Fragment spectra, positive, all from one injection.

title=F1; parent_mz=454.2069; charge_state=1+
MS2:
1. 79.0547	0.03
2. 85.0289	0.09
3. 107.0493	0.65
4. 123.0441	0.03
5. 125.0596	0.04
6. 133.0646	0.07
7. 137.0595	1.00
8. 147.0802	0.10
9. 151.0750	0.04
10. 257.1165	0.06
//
Ion C22H32NO9+, likely [M+NH4]+ of C22H28O9; structure open. Estimated probability 0.99. CE 27.5.

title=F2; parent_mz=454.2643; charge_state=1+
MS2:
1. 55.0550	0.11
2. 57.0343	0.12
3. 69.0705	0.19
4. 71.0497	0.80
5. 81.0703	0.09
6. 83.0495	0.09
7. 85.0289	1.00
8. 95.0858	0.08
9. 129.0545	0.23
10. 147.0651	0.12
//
Ion C20H40NO10+, likely [M+NH4]+ of C20H36O10; structure open. Estimated probability 0.96. CE 27.5.
Ranked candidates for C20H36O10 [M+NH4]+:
  C=CC(CCCCC)OC1OC(COC2OC(C)C(O)C(O)C2O)C(O)C(O)C1O: 0.10
  not listed: 0.90

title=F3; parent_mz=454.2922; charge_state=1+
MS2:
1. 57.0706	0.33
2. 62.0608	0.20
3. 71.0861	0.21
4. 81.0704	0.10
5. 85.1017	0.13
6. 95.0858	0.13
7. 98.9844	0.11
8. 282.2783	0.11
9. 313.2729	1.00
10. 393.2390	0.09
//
lysophosphatidylethanolamine; LPE 16:0; C21H44NO7P; [M+H]+. CE 27.5.

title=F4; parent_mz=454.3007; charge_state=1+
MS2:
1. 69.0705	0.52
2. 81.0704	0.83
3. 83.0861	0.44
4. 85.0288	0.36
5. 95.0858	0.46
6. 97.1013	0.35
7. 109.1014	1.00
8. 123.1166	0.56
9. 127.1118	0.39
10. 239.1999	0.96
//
Ion C21H44NO9+, likely [M+NH4]+ of C21H40O9; structure open. Estimated probability 0.99. CE 27.5.

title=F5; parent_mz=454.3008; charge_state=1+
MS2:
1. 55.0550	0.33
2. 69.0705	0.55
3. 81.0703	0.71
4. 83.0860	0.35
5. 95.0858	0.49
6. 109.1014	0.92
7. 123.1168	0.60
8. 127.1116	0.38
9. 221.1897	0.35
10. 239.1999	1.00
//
Ion C21H44NO9+, likely [M+NH4]+ of C21H40O9; structure open. Estimated probability 0.99. CE 27.5.

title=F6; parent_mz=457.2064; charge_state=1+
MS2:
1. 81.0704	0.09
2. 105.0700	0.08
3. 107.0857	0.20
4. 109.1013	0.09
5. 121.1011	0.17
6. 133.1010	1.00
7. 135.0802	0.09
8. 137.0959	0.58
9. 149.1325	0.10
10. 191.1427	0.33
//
The ion is C22H33O10+. Estimated probability 0.98. CE 27.5.

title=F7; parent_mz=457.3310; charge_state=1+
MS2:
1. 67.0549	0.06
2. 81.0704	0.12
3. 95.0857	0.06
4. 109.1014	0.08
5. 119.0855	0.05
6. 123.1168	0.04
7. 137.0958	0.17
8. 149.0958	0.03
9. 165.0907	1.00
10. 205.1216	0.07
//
The ion is C29H45O4+. Estimated probability 1.00. CE 27.5.

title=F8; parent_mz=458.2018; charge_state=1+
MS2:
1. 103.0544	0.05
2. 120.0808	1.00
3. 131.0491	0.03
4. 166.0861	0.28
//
Ion formula probably C21H32NO10+. Estimated probability 0.87. CE 27.5.

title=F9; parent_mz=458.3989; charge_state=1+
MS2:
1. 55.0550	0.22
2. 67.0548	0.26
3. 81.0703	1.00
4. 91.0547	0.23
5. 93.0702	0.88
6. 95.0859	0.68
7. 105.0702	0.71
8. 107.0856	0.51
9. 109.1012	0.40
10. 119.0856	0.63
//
Ion C30H52NO2+, likely [M+NH4]+ of C30H48O2; structure open. Estimated probability 0.78. CE 27.5.

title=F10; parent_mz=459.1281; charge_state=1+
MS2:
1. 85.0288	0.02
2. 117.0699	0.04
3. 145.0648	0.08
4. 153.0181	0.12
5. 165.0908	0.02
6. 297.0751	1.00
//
The ion is C23H23O10+. Estimated probability 0.95. CE 27.5.

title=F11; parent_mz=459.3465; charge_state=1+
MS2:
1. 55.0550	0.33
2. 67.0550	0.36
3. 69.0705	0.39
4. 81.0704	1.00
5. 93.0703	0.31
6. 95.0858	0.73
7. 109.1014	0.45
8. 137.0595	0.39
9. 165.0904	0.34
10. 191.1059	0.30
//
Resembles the [M+H]+ spectrum of Oleanolic acid (CC1(C)CCC2(C(=O)O)CCC3(C)C(=CCC4C5(C)CCC(O)C(C)(C)C5CCC43C)C2C1, m/z 457.3676); the precursor differs by +O -CH2. (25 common, 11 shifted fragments) Formula C29H46O4, [M+H]+. The formula is firmer than the structure. CE 27.5.

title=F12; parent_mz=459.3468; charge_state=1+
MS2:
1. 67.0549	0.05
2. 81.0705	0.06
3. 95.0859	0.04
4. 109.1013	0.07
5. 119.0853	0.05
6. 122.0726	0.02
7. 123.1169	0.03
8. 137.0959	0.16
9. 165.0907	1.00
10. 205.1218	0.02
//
The ion is C29H47O4+. Estimated probability 1.00. CE 27.5.

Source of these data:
Source given for the study: Cercis glabra
MS platform: Q Exactive
Data set: Reference metabolome of Cercis glabra, several tissues, redundant spectra removed
